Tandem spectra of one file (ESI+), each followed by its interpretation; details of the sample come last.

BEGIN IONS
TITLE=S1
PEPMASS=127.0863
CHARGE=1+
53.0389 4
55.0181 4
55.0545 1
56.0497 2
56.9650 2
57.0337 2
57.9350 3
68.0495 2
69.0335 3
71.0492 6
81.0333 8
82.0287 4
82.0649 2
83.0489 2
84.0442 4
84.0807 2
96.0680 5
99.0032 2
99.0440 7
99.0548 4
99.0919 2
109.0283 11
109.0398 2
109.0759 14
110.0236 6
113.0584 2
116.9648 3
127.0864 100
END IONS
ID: Likely formula C6H10N2O ([M+H]+, ion C6H11N2O+). RT 139 s.
Annotated peaks: 53.0389 = C4H5+ (C2H6N2O lost); 55.0181 = C3H3O+ (C3H8N2 lost); 55.0545 = C4H7+ (C2H4N2O lost); 56.0497 = C3H6N+ (C3H5NO lost); 57.0337 = C3H5O+ (C3H6N2 lost); 68.0495 = C4H6N+ (C2H5NO lost); 69.0335 = C4H5O+ (C2H6N2 lost); 71.0492 = C4H7O+ (C2H4N2 lost); 81.0333 = C5H5O+ (CH6N2 lost); 82.0287 = C4H4NO+ (C2H7N lost); 82.0649 = C5H8N+ (CH3NO lost); 83.0489 = C5H7O+ (CH4N2 lost); 84.0442 = C4H6NO+ (C2H5N lost); 84.0807 = C5H10N+ (HNCO lost); 99.0548 = C4H7N2O+ (C2H4 lost); 99.0919 = C5H11N2+ (CO lost); 109.0759 = C6H9N2+ (H2O lost); 127.0864 = C6H11N2O+ (precursor)

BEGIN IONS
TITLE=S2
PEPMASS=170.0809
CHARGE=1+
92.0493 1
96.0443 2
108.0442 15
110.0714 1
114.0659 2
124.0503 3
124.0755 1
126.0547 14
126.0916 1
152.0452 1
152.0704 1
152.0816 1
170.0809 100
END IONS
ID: The ion is C8H12NO3+. RT 129 s.
Annotated peaks: 96.0443 = C5H6NO+ (C3H6O2 lost); 108.0442 = C6H6NO+ (C2H6O2 lost); 124.0755 = C7H10NO+ (CH2O2 lost); 126.0547 = C6H8NO2+ (C2H4O lost); 152.0704 = C8H10NO2+ (H2O lost); 170.0809 = C8H12NO3+ (precursor)

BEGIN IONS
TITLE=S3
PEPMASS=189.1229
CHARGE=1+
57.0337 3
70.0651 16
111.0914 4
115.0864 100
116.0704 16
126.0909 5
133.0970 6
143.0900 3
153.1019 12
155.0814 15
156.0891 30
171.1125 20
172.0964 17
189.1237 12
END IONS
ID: Likely formula C8H16N2O3 ([M+H]+, ion C8H17N2O3+). RT 151 s.
Annotated peaks: 70.0651 = C4H8N+; 111.0914 = C6H11N2+ (C2H6O3 lost); 115.0864 = C5H11N2O+ (C3H6O2 lost); 116.0704 = C5H10NO2+ (C3H7NO lost); 126.0909 = C7H12NO+ (CH5NO2 lost); 133.0970 = C5H13N2O2+ (C3H4O lost); 153.1019 = C8H13N2O+ (2 H2O lost); 155.0814 = C7H11N2O2+ (CH6O lost); 171.1125 = C8H15N2O2+ (H2O lost); 172.0964 = C8H14NO3+ (NH3 lost); 189.1237 = C8H17N2O3+ (precursor)
Candidates for C8H16N2O3 [M+H]+, with the chance of each: 5-amino-2-(propanoylamino)pentanoic acid, CCC(=O)NC(CCCN)C(=O)O (in silico): 0.22; none of these: 0.78

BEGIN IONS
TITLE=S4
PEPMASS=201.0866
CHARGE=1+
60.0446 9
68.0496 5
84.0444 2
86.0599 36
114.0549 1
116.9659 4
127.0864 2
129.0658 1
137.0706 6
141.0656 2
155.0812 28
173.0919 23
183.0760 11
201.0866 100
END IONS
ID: Likely formula C8H12N2O4 ([M+H]+, ion C8H13N2O4+). Class: Carboxylic acids and derivatives. RT 143 s.
Annotated peaks: 60.0446 = C2H6NO+; 68.0496 = C4H6N+; 84.0444 = C4H6NO+; 86.0599 = C4H8NO+; 127.0864 = C6H11N2O+ (C2H2O3 lost); 137.0706 = C7H9N2O+ (CH2O2 + H2O lost); 141.0656 = C6H9N2O2+ (C2H4O2 lost); 155.0812 = C7H11N2O2+ (CH2O2 lost); 173.0919 = C7H13N2O3+ (CO lost); 183.0760 = C8H11N2O3+ (H2O lost); 201.0866 = C8H13N2O4+ (precursor)
Candidates, with the chance of each: O=C1C(CO)N=C(O)C2CC(O)CN12 as [M+H]+: 0.27; 1-acetyl-3-(hydroxymethyl)-6-methylpiperazine-2,5-dione, CC(=O)N1C(=O)C(CO)NC(=O)C1C as [M+H]+: 0.04; Serinyl-Hydroxyproline, NC(CO)C(=O)N1CC(O)CC1C(=O)O as [M+H-H2O]+: 0.04; Hydroxyprolyl-Serine, O=C(O)C(CO)NC(=O)C1CC(O)CN1 as [M+H-H2O]+: 0.03; none of these: 0.62

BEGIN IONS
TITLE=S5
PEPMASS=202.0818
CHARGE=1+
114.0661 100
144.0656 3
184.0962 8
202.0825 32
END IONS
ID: Likely formula C7H11N3O4 ([M+H]+, ion C7H12N3O4+). RT 143 s.
Annotated peaks: 114.0661 = C4H8N3O+ (C3H4O3 lost); 202.0825 = C7H12N3O4+ (precursor)

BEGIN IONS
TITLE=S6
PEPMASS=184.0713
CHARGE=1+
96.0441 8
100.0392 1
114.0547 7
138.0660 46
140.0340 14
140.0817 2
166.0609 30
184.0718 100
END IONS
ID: The ion is C7H10N3O3+. RT 148 s.
Annotated peaks: 96.0441 = C5H6NO+ (C2H4N2O2 lost); 114.0547 = C5H8NO2+ (C2H2N2O lost); 138.0660 = C6H8N3O+ (CH2O2 lost); 140.0340 = C6H6NO3+ (CH4N2 lost); 140.0817 = C6H10N3O+ (CO2 lost); 166.0609 = C7H8N3O2+ (H2O lost); 184.0718 = C7H10N3O3+ (precursor)

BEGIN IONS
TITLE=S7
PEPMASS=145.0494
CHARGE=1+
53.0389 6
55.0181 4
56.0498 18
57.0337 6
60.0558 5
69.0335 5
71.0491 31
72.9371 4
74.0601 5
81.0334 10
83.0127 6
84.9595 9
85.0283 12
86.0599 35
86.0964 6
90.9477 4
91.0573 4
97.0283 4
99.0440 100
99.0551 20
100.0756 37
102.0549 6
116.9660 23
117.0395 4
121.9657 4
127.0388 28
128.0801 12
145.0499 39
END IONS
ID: The ion is C6H9O4+. RT 134 s.
Annotated peaks: 53.0389 = C4H5+ (C2H4O4 lost); 57.0337 = C3H5O+ (C3H4O3 lost); 69.0335 = C4H5O+ (C2H4O3 lost); 71.0491 = C4H7O+ (C2H2O3 lost); 81.0334 = C5H5O+ (CH2O2 + H2O lost); 83.0127 = C4H3O2+ (C2H6O2 lost); 85.0283 = C4H5O2+ (C2H4O2 lost); 97.0283 = C5H5O2+ (CH4O2 lost); 99.0440 = C5H7O2+ (CH2O2 lost); 127.0388 = C6H7O3+ (H2O lost); 145.0499 = C6H9O4+ (precursor)

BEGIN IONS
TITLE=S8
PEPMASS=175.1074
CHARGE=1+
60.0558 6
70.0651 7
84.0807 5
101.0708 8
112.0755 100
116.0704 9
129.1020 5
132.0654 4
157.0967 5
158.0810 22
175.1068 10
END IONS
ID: Likely formula C7H14N2O3 ([M+H]+, ion C7H15N2O3+). Class: Carboxylic acids and derivatives. RT 137 s.
Annotated peaks: 70.0651 = C4H8N+; 84.0807 = C5H10N+ (C2H5NO3 lost); 101.0708 = C4H9N2O+ (C3H6O2 lost); 112.0755 = C6H10NO+ (CH5NO2 lost); 116.0704 = C5H10NO2+ (C2H5NO lost); 129.1020 = C6H13N2O+ (CH2O2 lost); 157.0967 = C7H13N2O2+ (H2O lost); 158.0810 = C7H12NO3+ (NH3 lost); 175.1068 = C7H15N2O3+ (precursor)
Candidates for C7H14N2O3 [M+H]+, with the chance of each: N-Alpha-Acetyl-Ornithine, CC(=O)NC(CCCN)C(=O)O: 0.20; 4-amino-2-(propanoylamino)butanoic acid, CCC(=O)NC(CCN)C(=O)O: 0.15; none of these: 0.65

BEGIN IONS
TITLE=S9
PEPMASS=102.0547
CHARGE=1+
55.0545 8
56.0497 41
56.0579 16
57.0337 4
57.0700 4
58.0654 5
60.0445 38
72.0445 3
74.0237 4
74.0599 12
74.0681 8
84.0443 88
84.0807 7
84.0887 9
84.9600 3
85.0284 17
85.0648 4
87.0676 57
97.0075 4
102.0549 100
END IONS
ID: The ion is C4H8NO2+. Possibly formed in the source. RT 141 s.
Annotated peaks: 56.0497 = C3H6N+ (CH2O2 lost); 57.0337 = C3H5O+ (CH3NO lost); 60.0445 = C2H6NO+ (C2H2O lost); 74.0237 = C2H4NO2+ (C2H4 lost); 74.0599 = C3H8NO+ (CO lost); 84.0443 = C4H6NO+ (H2O lost); 85.0284 = C4H5O2+ (NH3 lost); 102.0549 = C4H8NO2+ (precursor)

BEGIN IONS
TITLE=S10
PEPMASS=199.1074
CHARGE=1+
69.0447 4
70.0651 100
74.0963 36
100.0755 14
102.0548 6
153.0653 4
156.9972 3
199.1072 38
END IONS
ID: The ion is C9H15N2O3+. RT 140 s.
Annotated peaks: 70.0651 = C4H8N+; 74.0963 = C4H12N+; 100.0755 = C5H10NO+ (C4H5NO2 lost); 102.0548 = C4H8NO2+ (C5H7NO lost); 199.1072 = C9H15N2O3+ (precursor)

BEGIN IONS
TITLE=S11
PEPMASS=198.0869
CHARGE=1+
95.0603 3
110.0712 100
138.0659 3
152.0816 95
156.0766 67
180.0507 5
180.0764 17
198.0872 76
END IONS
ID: N-Acetylhistidine, C8H11N3O3, [M+H]+, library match (level 2). SMILES CC(=O)NC(Cc1cnc[nH]1)C(=O)O. RT 137 s.
Annotated peaks: 95.0603 = C5H7N2+; 110.0712 = C5H8N3+ histidine immonium; 152.0816 = C7H10N3O+ (CH2O2 lost); 156.0766 = C6H10N3O2+ (C2H2O lost); 180.0764 = C8H10N3O2+ (H2O lost); 198.0872 = C8H12N3O3+ (precursor)

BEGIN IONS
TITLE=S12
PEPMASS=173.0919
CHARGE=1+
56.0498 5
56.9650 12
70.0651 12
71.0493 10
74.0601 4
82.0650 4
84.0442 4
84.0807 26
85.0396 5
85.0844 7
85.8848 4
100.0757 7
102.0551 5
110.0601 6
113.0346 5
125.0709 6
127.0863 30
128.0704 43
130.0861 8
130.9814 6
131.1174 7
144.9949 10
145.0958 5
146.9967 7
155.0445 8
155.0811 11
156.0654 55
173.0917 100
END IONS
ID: The ion is C7H13N2O3+. RT 132 s.
Annotated peaks: 56.0498 = C3H6N+; 70.0651 = C4H8N+; 71.0493 = C4H7O+; 74.0601 = C3H8NO+ (C4H5NO2 lost); 82.0650 = C5H8N+ (C2H5NO3 lost); 84.0442 = C4H6NO+ (C3H7NO2 lost); 84.0807 = C5H10N+ (C2H3NO3 lost); 85.0396 = C3H5N2O+ (C4H8O2 lost); 100.0757 = C5H10NO+ (C2H3NO2 lost); 102.0551 = C4H8NO2+ (C3H5NO lost); 110.0601 = C6H8NO+ (CH5NO2 lost); 113.0346 = C4H5N2O2+ (C3H8O lost); 125.0709 = C6H9N2O+ (CH4O2 lost); 127.0863 = C6H11N2O+ (CH2O2 lost); 128.0704 = C6H10NO2+ (CH3NO lost); 130.0861 = C6H12NO2+ (HNCO lost); 155.0811 = C7H11N2O2+ (H2O lost); 156.0654 = C7H10NO3+ (NH3 lost); 173.0917 = C7H13N2O3+ (precursor)

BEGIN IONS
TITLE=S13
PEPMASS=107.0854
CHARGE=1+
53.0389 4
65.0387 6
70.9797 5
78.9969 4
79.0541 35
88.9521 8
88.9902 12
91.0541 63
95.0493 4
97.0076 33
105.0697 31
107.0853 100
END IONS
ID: The ion is C8H11+. RT 128 s.
Annotated peaks: 53.0389 = C4H5+ (C4H6 lost); 65.0387 = C5H5+ (C3H6 lost); 79.0541 = C6H7+ (C2H4 lost); 91.0541 = C7H7+ (CH4 lost); 107.0853 = C8H11+ (precursor)
Candidates for C8H12O [M+H-H2O]+, with the chance of each: 2,5-dimethylcyclohexa-2,4-dien-1-ol, CC1=CC=C(C)C(O)C1: 0.07; 1,5-dimethylcyclohexa-2,4-dien-1-ol, CC1=CC=CC(C)(O)C1: 0.06; 1,4-dimethylcyclohexa-2,4-dien-1-ol, CC1=CCC(C)(O)C=C1: 0.05; none of these: 0.82

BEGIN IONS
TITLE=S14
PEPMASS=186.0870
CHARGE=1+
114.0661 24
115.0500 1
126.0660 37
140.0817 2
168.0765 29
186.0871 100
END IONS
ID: Likely formula C7H11N3O3 ([M+H]+, ion C7H12N3O3+). RT 135 s.
Annotated peaks: 114.0661 = C4H8N3O+ (C3H4O2 lost); 126.0660 = C5H8N3O+ (C2H4O2 lost); 140.0817 = C6H10N3O+ (CH2O2 lost); 168.0765 = C7H10N3O2+ (H2O lost); 186.0871 = C7H12N3O3+ (precursor)
Candidates for C7H11N3O3 [M+H]+, with the chance of each: CN1CC(=O)NC1=NCCC(=O)O: 0.09; 3-(2-amino-6-oxo-4,5-dihydropyrimidin-3-yl)propanoic acid, NC1=NC(=O)CCN1CCC(=O)O: 0.05; none of these: 0.86

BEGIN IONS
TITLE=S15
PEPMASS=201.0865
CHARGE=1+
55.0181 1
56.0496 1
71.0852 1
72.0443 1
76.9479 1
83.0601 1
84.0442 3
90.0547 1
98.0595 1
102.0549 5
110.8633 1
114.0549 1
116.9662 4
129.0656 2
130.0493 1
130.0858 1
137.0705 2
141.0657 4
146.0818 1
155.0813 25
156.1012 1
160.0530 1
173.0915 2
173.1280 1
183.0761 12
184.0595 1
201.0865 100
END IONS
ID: The ion is C8H13N2O4+. Class: Carboxylic acids and derivatives. RT 136 s.
Annotated peaks: 72.0443 = C3H6NO+; 83.0601 = C4H7N2+; 84.0442 = C4H6NO+; 90.0547 = C3H8NO2+; 98.0595 = C5H8NO+; 102.0549 = C4H8NO2+ (C4H5NO2 lost); 129.0656 = C5H9N2O2+ (C3H4O2 lost); 130.0493 = C5H8NO3+ (C3H5NO lost); 137.0705 = C7H9N2O+ (CH2O2 + H2O lost); 141.0657 = C6H9N2O2+ (C2H4O2 lost); 155.0813 = C7H11N2O2+ (CH2O2 lost); 173.0915 = C7H13N2O3+ (CO lost); 183.0761 = C8H11N2O3+ (H2O lost); 184.0595 = C8H10NO4+ (NH3 lost); 201.0865 = C8H13N2O4+ (precursor)

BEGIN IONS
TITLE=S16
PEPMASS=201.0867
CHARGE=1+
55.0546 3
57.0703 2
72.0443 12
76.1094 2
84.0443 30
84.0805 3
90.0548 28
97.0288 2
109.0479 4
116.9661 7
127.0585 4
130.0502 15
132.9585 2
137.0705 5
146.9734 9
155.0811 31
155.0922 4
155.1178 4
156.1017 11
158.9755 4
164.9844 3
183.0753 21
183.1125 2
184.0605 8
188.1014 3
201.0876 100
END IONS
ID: The ion is C8H13N2O4+. RT 129 s.
Annotated peaks: 55.0546 = C4H7+; 57.0703 = C4H9+; 72.0443 = C3H6NO+; 84.0443 = C4H6NO+; 84.0805 = C5H10N+; 90.0548 = C3H8NO2+; 97.0288 = C5H5O2+; 130.0502 = C5H8NO3+ (C3H5NO lost); 137.0705 = C7H9N2O+ (CH2O2 + H2O lost); 155.0811 = C7H11N2O2+ (CH2O2 lost); 183.0753 = C8H11N2O3+ (H2O lost); 184.0605 = C8H10NO4+ (NH3 lost); 201.0876 = C8H13N2O4+ (precursor)

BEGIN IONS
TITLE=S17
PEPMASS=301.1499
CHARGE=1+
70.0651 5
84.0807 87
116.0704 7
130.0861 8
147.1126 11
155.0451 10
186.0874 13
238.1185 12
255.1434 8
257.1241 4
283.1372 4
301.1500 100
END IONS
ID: Likely formula C12H20N4O5 ([M+H]+, ion C12H21N4O5+). RT 150 s.
Annotated peaks: 70.0651 = C4H8N+; 84.0807 = C5H10N+; 116.0704 = C5H10NO2+; 130.0861 = C6H12NO2+; 147.1126 = C6H15N2O2+; 155.0451 = C6H7N2O3+; 186.0874 = C7H12N3O3+; 238.1185 = C11H16N3O3+ (CH5NO2 lost); 257.1241 = C10H17N4O4+ (C2H4O lost); 301.1500 = C12H21N4O5+ (precursor)
Candidates for C12H20N4O5 [M+H]+, with the chance of each: NC(CCCCNC(=O)CCC1NC(=O)NC1=O)C(=O)O (in silico): 0.12; none of these: 0.88

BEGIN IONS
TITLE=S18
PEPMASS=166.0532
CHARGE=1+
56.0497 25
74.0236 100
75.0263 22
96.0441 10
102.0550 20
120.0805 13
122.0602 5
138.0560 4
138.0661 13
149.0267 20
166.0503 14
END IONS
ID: Putatively Methionine sulfoxide (C5H11NO3S, [M+H]+): C(N)(CCS(C)=O)C(=O)O. RT 135 s.
Annotated peaks: 56.0497 = C3H6N+; 74.0236 = C2H4NO2+ (C3H8OS lost); 102.0550 = C4H8NO2+ (piece *CCC(N)C(=O)O); 149.0267 = C5H9O3S+ (NH3 lost)

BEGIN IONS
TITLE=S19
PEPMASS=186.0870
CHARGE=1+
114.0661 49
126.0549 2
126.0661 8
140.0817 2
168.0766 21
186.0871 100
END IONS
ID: The ion is C7H12N3O3+. RT 141 s.
Annotated peaks: 114.0661 = C4H8N3O+ (C3H4O2 lost); 126.0661 = C5H8N3O+ (C2H4O2 lost); 168.0766 = C7H10N3O2+ (H2O lost); 186.0871 = C7H12N3O3+ (precursor)

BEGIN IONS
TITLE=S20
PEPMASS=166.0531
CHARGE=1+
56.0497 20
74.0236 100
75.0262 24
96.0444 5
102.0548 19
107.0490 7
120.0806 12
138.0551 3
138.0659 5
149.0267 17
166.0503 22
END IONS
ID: Putatively Methionine sulfoxide (C5H11NO3S, [M+H]+): CS(=O)CCC(N)C(=O)O. RT 142 s.
Annotated peaks: 56.0497 = C3H6N+; 74.0236 = C2H4NO2+ (C3H8OS lost); 102.0548 = C4H8NO2+ (piece *CCC(N)C(=O)O); 149.0267 = C5H9O3S+ (NH3 lost)

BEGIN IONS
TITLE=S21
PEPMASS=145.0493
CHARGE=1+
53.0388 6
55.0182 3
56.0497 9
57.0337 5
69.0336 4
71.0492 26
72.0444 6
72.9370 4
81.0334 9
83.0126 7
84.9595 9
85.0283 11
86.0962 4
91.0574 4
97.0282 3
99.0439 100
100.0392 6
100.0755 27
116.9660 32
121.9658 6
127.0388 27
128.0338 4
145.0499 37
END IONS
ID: The ion is C6H9O4+. RT 140 s.
Annotated peaks: 53.0388 = C4H5+ (C2H4O4 lost); 57.0337 = C3H5O+ (C3H4O3 lost); 69.0336 = C4H5O+ (C2H4O3 lost); 71.0492 = C4H7O+ (C2H2O3 lost); 81.0334 = C5H5O+ (CH2O2 + H2O lost); 83.0126 = C4H3O2+ (C2H6O2 lost); 85.0283 = C4H5O2+ (C2H4O2 lost); 99.0439 = C5H7O2+ (CH2O2 lost); 127.0388 = C6H7O3+ (H2O lost); 145.0499 = C6H9O4+ (precursor)

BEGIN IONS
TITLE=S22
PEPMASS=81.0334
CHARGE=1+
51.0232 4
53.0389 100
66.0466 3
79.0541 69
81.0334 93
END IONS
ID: The ion is C5H5O+. RT 130 s.
Annotated peaks: 53.0389 = C4H5+ (CO lost); 81.0334 = C5H5O+ (precursor)

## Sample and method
Organism: Homo sapiens
Run details: method: LC-MS/MS positive, data-dependent MS2 setting IE2; extract: wet; treatment: omnivore diet; material: stool
Title: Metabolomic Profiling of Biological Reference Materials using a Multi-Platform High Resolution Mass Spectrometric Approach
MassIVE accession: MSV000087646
